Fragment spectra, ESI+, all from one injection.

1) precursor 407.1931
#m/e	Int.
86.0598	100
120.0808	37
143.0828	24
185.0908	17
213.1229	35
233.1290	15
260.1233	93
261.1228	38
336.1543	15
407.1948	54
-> Likely formula C19H26N4O6 ([M+H]+, ion C19H27N4O6+). Likely class: Carboxylic acids and derivatives. Confidence 0.91. Observed at 1.5 min.
Peak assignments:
- 86.0598 = C4H8NO+
- 120.0808 = C8H10N+
- 185.0908 = C8H13N2O3+
- 213.1229 = C10H17N2O3+
- 233.1290 = C13H17N2O2+
- 260.1233 = C10H18N3O5+
- 261.1228 = C14H17N2O3+
- 336.1543 = C16H22N3O5+ (loss of C3H5NO)
- 407.1948 = C19H27N4O6+ precursor

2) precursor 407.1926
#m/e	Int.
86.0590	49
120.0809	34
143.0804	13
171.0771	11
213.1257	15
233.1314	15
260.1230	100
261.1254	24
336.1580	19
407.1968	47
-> Likely formula C19H26N4O6 ([M+H]+, ion C19H27N4O6+). Likely class: Carboxylic acids and derivatives. Confidence 0.94. Observed at 1.5 min.
Peak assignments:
- 86.0590 = C4H8NO+
- 120.0809 = C8H10N+
- 143.0804 = C6H11N2O2+
- 171.0771 = C7H11N2O3+
- 260.1230 = C10H18N3O5+
Candidates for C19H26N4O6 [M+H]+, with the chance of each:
- CC(NC(=O)CNC(=O)C1CC(O)CN1C(=O)C(N)Cc1ccccc1)C(=O)O (in silico) (0.20)
- something else (0.80)

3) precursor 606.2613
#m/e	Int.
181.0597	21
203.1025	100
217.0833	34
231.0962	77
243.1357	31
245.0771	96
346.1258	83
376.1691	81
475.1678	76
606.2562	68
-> Likely formula C24H39N5O13 ([M+H]+, ion C24H40N5O13+). Confidence 0.96. Observed at 1.7 min.
Peak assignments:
- 181.0597 = C8H9N2O3+
- 203.1025 = C8H15N2O4+
- 217.0833 = C11H11N3O2+•
- 231.0962 = C9H15N2O5+
- 245.0771 = C9H13N2O6+
- 346.1258 = C13H20N3O8+
- 606.2562 = C24H40N5O13+ precursor
Candidates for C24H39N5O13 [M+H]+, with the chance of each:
- CCC(C)C(NC(=O)C(CCC(=O)O)NC(=O)C(CC(=O)O)NC(=O)C(CCC(=O)O)NC(=O)C(N)C(C)O)C(=O)O (in silico) (0.06)
- CC(C)CC(NC(=O)C(CCC(=O)O)NC(=O)C(CC(=O)O)NC(=O)C(CCC(=O)O)NC(=O)C(N)C(C)O)C(=O)O (in silico) (0.04)
- something else (0.90)

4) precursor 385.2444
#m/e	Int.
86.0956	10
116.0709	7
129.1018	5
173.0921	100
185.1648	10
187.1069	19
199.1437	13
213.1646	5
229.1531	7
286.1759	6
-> Likely formula C18H32N4O5 ([M+H]+, ion C18H33N4O5+). Confidence 0.92. Observed at 1.4 min.
Peak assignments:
- 86.0956 = C5H12N+
- 116.0709 = C5H10NO2+
- 173.0921 = C7H13N2O3+
- 185.1648 = C10H21N2O+
- 187.1069 = C8H15N2O3+
- 199.1437 = C10H19N2O2+
- 213.1646 = C16H21+
- 229.1531 = C11H21N2O3+
- 286.1759 = C13H24N3O4+ (loss of C5H9NO)
Candidates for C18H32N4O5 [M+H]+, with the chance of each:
- CC(C)CC(NC(=O)C(N)C(C)C)C(=O)N1CCCC1C(=O)NCC(=O)O (0.27)
- CCC(C)C(NC(=O)C(N)C(C)C)C(=O)N1CCCC1C(=O)NCC(=O)O (in silico) (0.08)
- CC(C)CC(N)C(=O)NC(C(=O)N1CCCC1C(=O)NCC(=O)O)C(C)C (in silico) (0.03)
- CCC(C)C(N)C(=O)NC(C(=O)N1CCCC1C(=O)NCC(=O)O)C(C)C (in silico) (0.03)
- something else (0.59)

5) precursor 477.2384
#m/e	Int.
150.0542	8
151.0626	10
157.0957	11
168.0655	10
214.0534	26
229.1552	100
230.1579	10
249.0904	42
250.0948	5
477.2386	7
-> Likely formula C20H36N4O7S ([M+H]+, ion C20H37N4O7S+). Likely class: Polypeptides. Confidence 0.92. Observed at 1.6 min.
Peak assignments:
- 150.0542 = C8H8NO2+
- 157.0957 = C7H13N2O2+
- 168.0655 = C8H10NO3+
- 214.0534 = C9H12NO3S+
- 229.1552 = C11H21N2O3+
- 477.2386 = C20H37N4O7S+ precursor
Candidates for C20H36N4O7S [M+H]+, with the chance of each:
- CCC(C)C(NC(=O)C1CCCN1C(=O)C(CCS(C)=O)NC(=O)C(N)C(C)O)C(=O)O (in silico) (0.08)
- CC(C)CC(NC(=O)C1CCCN1C(=O)C(CCS(C)=O)NC(=O)C(N)C(C)O)C(=O)O (in silico) (0.03)
- something else (0.89)

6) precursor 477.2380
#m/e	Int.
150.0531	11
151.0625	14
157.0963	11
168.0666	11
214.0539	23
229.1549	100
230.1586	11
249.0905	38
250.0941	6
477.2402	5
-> Likely formula C20H36N4O7S ([M+H]+, ion C20H37N4O7S+). Likely class: Polypeptides. Confidence 0.91. Observed at 1.5 min.
Peak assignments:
- 150.0531 = C6H6N4O+•
- 151.0625 = C8H9NO2+•
- 157.0963 = C7H13N2O2+
- 229.1549 = C11H21N2O3+
- 477.2402 = C20H37N4O7S+ precursor
Candidates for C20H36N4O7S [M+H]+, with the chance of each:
- CCC(C)C(NC(=O)C1CCCN1C(=O)C(CCS(C)=O)NC(=O)C(N)C(C)O)C(=O)O (in silico) (0.08)
- CC(C)CC(NC(=O)C1CCCN1C(=O)C(CCS(C)=O)NC(=O)C(N)C(C)O)C(=O)O (in silico) (0.03)
- something else (0.89)

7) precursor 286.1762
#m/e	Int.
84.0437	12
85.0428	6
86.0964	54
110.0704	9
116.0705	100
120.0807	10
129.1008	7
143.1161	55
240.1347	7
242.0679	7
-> Likely formula C13H23N3O4 ([M+H]+, ion C13H24N3O4+). Likely class: Carboxylic acids and derivatives. Confidence 0.95. Observed at 1.7 min.
Peak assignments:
- 84.0437 = C4H6NO+
- 86.0964 = C5H12N+
- 110.0704 = C5H8N3+
- 116.0705 = C5H10NO2+
- 120.0807 = C8H10N+
Candidates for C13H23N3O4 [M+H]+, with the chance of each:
- Gly-Leu-Pro, CC(C)CC(NC(=O)CN)C(=O)N1CCCC1C(=O)O (0.26)
- Gly-Ile-Pro, CCC(C)C(NC(=O)CN)C(=O)N1CCCC1C(=O)O (0.11)
- CC(C)CC(N)C(=O)NCC(=O)N1CCCC1C(=O)O (0.05)
- something else (0.58)

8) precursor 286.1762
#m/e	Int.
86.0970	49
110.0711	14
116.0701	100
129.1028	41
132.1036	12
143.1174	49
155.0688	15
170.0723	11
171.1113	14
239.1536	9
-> Likely formula C13H23N3O4 ([M+H]+, ion C13H24N3O4+). Likely class: Carboxylic acids and derivatives. Confidence 0.92. Observed at 1.7 min.
Peak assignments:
- 86.0970 = C5H12N+
- 110.0711 = C5H8N3+
- 116.0701 = C5H10NO2+
- 143.1174 = C7H15N2O+
- 170.0723 = C12H10O+•
- 171.1113 = C8H15N2O2+
Candidates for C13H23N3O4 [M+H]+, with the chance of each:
- Gly-Leu-Pro, CC(C)CC(NC(=O)CN)C(=O)N1CCCC1C(=O)O (0.26)
- Gly-Ile-Pro, CCC(C)C(NC(=O)CN)C(=O)N1CCCC1C(=O)O (0.11)
- CC(C)CC(N)C(=O)NCC(=O)N1CCCC1C(=O)O (0.05)
- something else (0.58)

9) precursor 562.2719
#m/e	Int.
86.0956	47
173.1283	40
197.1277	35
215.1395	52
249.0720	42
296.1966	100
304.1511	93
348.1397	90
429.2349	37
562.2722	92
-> Likely formula C23H39N5O11 ([M+H]+, ion C23H40N5O11+). Likely class: Carboxylic acids and derivatives. Confidence 0.93. Observed at 1.7 min.
Peak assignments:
- 86.0956 = C5H12N+
- 173.1283 = C8H17N2O2+
- 197.1277 = C10H17N2O2+
- 215.1395 = C10H19N2O3+
- 249.0720 = C8H13N2O7+
- 296.1966 = C15H26N3O3+
- 348.1397 = C13H22N3O8+
- 562.2722 = C23H40N5O11+ precursor

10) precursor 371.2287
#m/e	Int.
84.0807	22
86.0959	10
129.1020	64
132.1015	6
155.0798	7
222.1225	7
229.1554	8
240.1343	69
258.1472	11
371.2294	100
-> The ion is C17H31N4O5+. Confidence 1.00. Observed at 1.5 min.
Peak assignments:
- 84.0807 = C5H10N+
- 86.0959 = C5H12N+
- 132.1015 = C6H14NO2+
- 222.1225 = C11H16N3O2+
- 229.1554 = C11H21N2O3+
- 240.1343 = C11H18N3O3+
- 258.1472 = C16H20NO2+
- 371.2294 = C17H31N4O5+ precursor
Candidates, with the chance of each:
- Glu-Lys-Leu, CC(C)CC(NC(=O)C(CCCCN)NC(=O)C(N)CCC(=O)O)C(=O)O as [M+H-H2O]+ (0.06)
- CC(C)CC(NC(=O)C(CCCCN)NC(=O)C1CCC(=O)N1)C(=O)O as [M+H]+ (in silico) (0.04)
- Glu-Lys-Ile, CCC(C)C(NC(=O)C(CCCCN)NC(=O)C(N)CCC(=O)O)C(=O)O as [M+H-H2O]+ (0.04)
- something else (0.86)

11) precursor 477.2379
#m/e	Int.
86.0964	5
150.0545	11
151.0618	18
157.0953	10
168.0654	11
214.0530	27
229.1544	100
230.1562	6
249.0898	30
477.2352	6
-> Likely formula C20H36N4O7S ([M+H]+, ion C20H37N4O7S+). Likely class: Polypeptides. Confidence 0.90. Observed at 1.5 min.
Peak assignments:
- 86.0964 = C5H12N+
- 150.0545 = C8H8NO2+
- 151.0618 = C6H7N4O+
- 168.0654 = C8H10NO3+
- 214.0530 = C9H12NO3S+
- 229.1544 = C11H21N2O3+
- 477.2352 = C20H37N4O7S+ precursor
Candidates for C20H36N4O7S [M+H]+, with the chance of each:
- CCC(C)C(NC(=O)C1CCCN1C(=O)C(CCS(C)=O)NC(=O)C(N)C(C)O)C(=O)O (in silico) (0.08)
- CC(C)CC(NC(=O)C1CCCN1C(=O)C(CCS(C)=O)NC(=O)C(N)C(C)O)C(=O)O (in silico) (0.03)
- something else (0.89)

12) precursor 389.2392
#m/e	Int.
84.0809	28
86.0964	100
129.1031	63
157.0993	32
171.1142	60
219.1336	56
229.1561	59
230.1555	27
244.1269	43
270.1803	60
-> Likely formula C17H32N4O6 ([M+H]+, ion C17H33N4O6+). Likely class: Polypeptides. Confidence 0.94. Observed at 1.4 min.
Peak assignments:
- 84.0809 = C5H10N+
- 86.0964 = C5H12N+
- 219.1336 = C9H19N2O4+
- 229.1561 = C14H19N3+•
- 244.1269 = C10H18N3O4+
- 270.1803 = C13H24N3O3+

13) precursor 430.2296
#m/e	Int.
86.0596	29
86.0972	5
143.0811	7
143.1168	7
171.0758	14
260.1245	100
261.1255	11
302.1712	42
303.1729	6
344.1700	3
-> Likely formula C18H31N5O7 ([M+H]+, ion C18H32N5O7+). Likely class: Carboxylic acids and derivatives. Confidence 0.98. Observed at 1.3 min.
Peak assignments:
- 86.0596 = C4H8NO+
- 86.0972 = C5H12N+
- 143.0811 = C6H11N2O2+
- 143.1168 = C7H15N2O+
- 171.0758 = C7H11N2O3+
- 260.1245 = C10H18N3O5+
- 302.1712 = C13H24N3O5+

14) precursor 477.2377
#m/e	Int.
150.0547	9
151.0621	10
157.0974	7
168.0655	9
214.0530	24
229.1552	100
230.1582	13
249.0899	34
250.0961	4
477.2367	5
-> The ion is C20H37N4O7S+. Likely class: Polypeptides. Confidence 0.95. Observed at 1.5 min.
Peak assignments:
- 150.0547 = C8H8NO2+
- 157.0974 = C7H13N2O2+
- 168.0655 = C8H10NO3+
- 214.0530 = C9H12NO3S+
- 229.1552 = C11H21N2O3+
- 477.2367 = C20H37N4O7S+ precursor

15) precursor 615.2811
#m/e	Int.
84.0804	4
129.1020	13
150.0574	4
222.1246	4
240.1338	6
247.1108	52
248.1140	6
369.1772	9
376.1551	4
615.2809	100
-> Likely formula C26H42N6O9S ([M+H]+, ion C26H43N6O9S+). Likely class: Polypeptides. Confidence 0.95. Observed at 1.4 min.
Peak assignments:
- 84.0804 = C5H10N+
- 150.0574 = C5H12NO2S+
- 240.1338 = C11H18N3O3+
- 615.2809 = C26H43N6O9S+ precursor
Candidates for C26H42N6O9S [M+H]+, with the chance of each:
- CSCCC(NC(=O)C1CCCN1C(=O)C(CCC(=O)O)NC(=O)C(CCCCN)NC(=O)C1CCC(=O)N1)C(=O)O (in silico) (0.23)
- something else (0.77)

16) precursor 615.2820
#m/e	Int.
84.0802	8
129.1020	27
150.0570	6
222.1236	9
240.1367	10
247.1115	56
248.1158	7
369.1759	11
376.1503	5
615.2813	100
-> Likely formula C26H42N6O9S ([M+H]+, ion C26H43N6O9S+). Likely class: Polypeptides. Confidence 0.95. Observed at 1.3 min.
Peak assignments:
- 84.0802 = C5H10N+
- 150.0570 = C5H12NO2S+
- 222.1236 = C11H16N3O2+
- 369.1759 = C16H25N4O6+
- 615.2813 = C26H43N6O9S+ precursor
Candidates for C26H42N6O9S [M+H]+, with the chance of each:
- CSCCC(NC(=O)C1CCCN1C(=O)C(CCC(=O)O)NC(=O)C(CCCCN)NC(=O)C1CCC(=O)N1)C(=O)O (in silico) (0.23)
- something else (0.77)

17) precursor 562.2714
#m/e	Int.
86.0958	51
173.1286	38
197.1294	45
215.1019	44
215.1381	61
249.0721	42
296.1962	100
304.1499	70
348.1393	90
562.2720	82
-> Likely formula C23H39N5O11 ([M+H]+, ion C23H40N5O11+). Likely class: Carboxylic acids and derivatives. Confidence 0.93. Observed at 1.7 min.
Peak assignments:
- 86.0958 = C5H12N+
- 173.1286 = C8H17N2O2+
- 197.1294 = C10H17N2O2+
- 215.1019 = C9H15N2O4+
- 215.1381 = C10H19N2O3+
- 249.0721 = C8H13N2O7+
- 296.1962 = C15H26N3O3+
- 304.1499 = C12H22N3O6+
- 348.1393 = C13H22N3O8+
- 562.2720 = C23H40N5O11+ precursor

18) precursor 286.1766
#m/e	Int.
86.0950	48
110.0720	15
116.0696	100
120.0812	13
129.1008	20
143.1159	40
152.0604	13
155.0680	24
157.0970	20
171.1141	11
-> Likely formula C13H23N3O4 ([M+H]+, ion C13H24N3O4+). Likely class: Carboxylic acids and derivatives. Confidence 0.91. Observed at 1.7 min.
Peak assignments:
- 86.0950 = C5H12N+
- 116.0696 = C5H10NO2+
- 120.0812 = C8H10N+
- 152.0604 = C12H8+•
- 155.0680 = C6H9N3O2+•
- 157.0970 = C7H13N2O2+
Candidates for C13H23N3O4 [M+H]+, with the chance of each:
- Gly-Leu-Pro, CC(C)CC(NC(=O)CN)C(=O)N1CCCC1C(=O)O (0.26)
- Gly-Ile-Pro, CCC(C)C(NC(=O)CN)C(=O)N1CCCC1C(=O)O (0.11)
- CC(C)CC(N)C(=O)NCC(=O)N1CCCC1C(=O)O (0.05)
- something else (0.58)

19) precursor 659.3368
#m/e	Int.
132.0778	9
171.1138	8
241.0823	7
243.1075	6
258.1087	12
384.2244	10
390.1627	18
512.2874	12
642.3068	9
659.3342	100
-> Likely formula C27H46N8O11 ([M+H]+, ion C27H47N8O11+). Likely class: Polypeptides. Confidence 0.96. Observed at 1.5 min.
Peak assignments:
- 642.3068 = C27H44N7O11+ (loss of NH3)
- 659.3342 = C27H47N8O11+ precursor

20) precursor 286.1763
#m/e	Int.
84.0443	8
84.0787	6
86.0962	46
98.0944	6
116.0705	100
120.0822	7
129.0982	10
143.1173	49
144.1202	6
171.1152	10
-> Likely formula C13H23N3O4 ([M+H]+, ion C13H24N3O4+). Likely class: Carboxylic acids and derivatives. Confidence 0.95. Observed at 1.7 min.
Peak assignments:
- 84.0443 = C4H6NO+
- 86.0962 = C5H12N+
- 116.0705 = C5H10NO2+
- 143.1173 = C7H15N2O+
Candidates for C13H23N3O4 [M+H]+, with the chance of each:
- Gly-Leu-Pro, CC(C)CC(NC(=O)CN)C(=O)N1CCCC1C(=O)O (0.26)
- Gly-Ile-Pro, CCC(C)C(NC(=O)CN)C(=O)N1CCCC1C(=O)O (0.11)
- CC(C)CC(N)C(=O)NCC(=O)N1CCCC1C(=O)O (0.05)
- something else (0.58)

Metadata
Study organism: Homo sapiens
MS platform: maXis
This injection: strain: Enterococcus faecalis R712; extract: SPE, 100% methanol elution; method: C18 reverse phase, positive ESI, maXis Impact HD; setting: aerobic; material: culture supernatant; medium: brain heart infusion broth
Dataset: HMP cultures full set
Tags: bacteria, cultures, gut
Repository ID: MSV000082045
